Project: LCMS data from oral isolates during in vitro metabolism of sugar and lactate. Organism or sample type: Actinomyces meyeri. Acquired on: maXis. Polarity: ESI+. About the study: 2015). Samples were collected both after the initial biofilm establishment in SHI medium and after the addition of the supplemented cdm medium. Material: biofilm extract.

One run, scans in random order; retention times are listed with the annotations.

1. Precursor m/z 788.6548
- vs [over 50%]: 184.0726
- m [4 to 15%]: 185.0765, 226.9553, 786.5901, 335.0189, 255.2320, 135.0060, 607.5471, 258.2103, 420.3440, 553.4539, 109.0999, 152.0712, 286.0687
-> Lipid: PC O-37:1 (C45H90NO7P, [M+H]+). tR 760 s.
Peak formulas, by exact mass: m/z 109.0999 C8H13+; m/z 152.0712 C8H10NO2+; m/z 184.0726 C5H15NO4P+; m/z 255.2320 C16H31O2+; m/z 420.3440 C26H46NO3+; m/z 553.4539 C30H66O6P+

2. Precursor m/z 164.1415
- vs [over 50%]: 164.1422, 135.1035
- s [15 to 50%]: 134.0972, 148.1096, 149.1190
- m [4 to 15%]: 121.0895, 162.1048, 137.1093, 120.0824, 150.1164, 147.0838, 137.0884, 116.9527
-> Ion C11H18N+, likely [M+H]+ of C11H17N; structure open. tR 754 s.
Peak formulas, by exact mass: m/z 120.0824 C8H10N+ (C3H8 lost); m/z 134.0972 C9H12N+ (C2H6 lost); m/z 164.1422 C11H18N+ precursor

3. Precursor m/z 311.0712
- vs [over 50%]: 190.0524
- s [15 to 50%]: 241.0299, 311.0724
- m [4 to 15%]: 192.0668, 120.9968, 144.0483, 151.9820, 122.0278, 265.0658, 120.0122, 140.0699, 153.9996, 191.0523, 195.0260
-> Ion C10H19N2O5S2+, likely [M+H]+ of C10H18N2O5S2; structure open. Likely class: Carboxylic acids and derivatives. tR 39 s.
Possible structures for C10H18N2O5S2 [M+H]+ (probability): CCCC(=O)NC(CSSCC(N)C(=O)O)C(=O)O, p=0.40; CC(C)C(=O)NC(CSSCC(N)C(=O)O)C(=O)O, p=0.12; CCCC(=O)OC(=O)C(N)CSSCC(N)C(=O)O, p=0.04; something else, p=0.44
Peak formulas, by exact mass: m/z 120.0122 C3H6NO2S+; m/z 120.9968 C3H5O3S+; m/z 122.0278 C3H8NO2S+; m/z 140.0699 C7H10NO2+; m/z 144.0483 C6H10NOS+; m/z 151.9820 C3H6NO2S2+; m/z 153.9996 C3H8NO2S2+; m/z 190.0524 C7H12NO3S+; m/z 195.0260 C5H11N2O2S2+; m/z 241.0299 C6H13N2O4S2+ (C4H6O lost); m/z 265.0658 C9H17N2O3S2+ (CH2O2 lost); m/z 311.0724 C10H19N2O5S2+ precursor

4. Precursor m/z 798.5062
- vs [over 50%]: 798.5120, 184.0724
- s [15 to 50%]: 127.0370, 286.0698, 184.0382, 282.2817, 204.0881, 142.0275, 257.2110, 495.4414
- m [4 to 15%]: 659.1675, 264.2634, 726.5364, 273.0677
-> phosphatidylcholine; PC 38:10; C46H72NO8P; [M+H]+. tR 784 s.
Peak formulas, by exact mass: m/z 127.0370 C6H7O3+; m/z 184.0724 C5H15NO4P+; m/z 204.0881 C8H14NO5+; m/z 257.2110 C15H29O3+; m/z 282.2817 C18H36NO+; m/z 495.4414 C31H59O4+; m/z 798.5120 C46H73NO8P+ precursor

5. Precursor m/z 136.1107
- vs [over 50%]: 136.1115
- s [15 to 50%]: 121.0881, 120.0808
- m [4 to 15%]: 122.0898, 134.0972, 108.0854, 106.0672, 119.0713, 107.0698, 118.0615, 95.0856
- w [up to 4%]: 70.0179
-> Composition C9H14N+; not identified further. tR 741 s.
Peak formulas, by exact mass: m/z 95.0856 C7H11+ (C2H3N lost); m/z 120.0808 C8H10N+ (CH4 lost); m/z 136.1115 C9H14N+ precursor
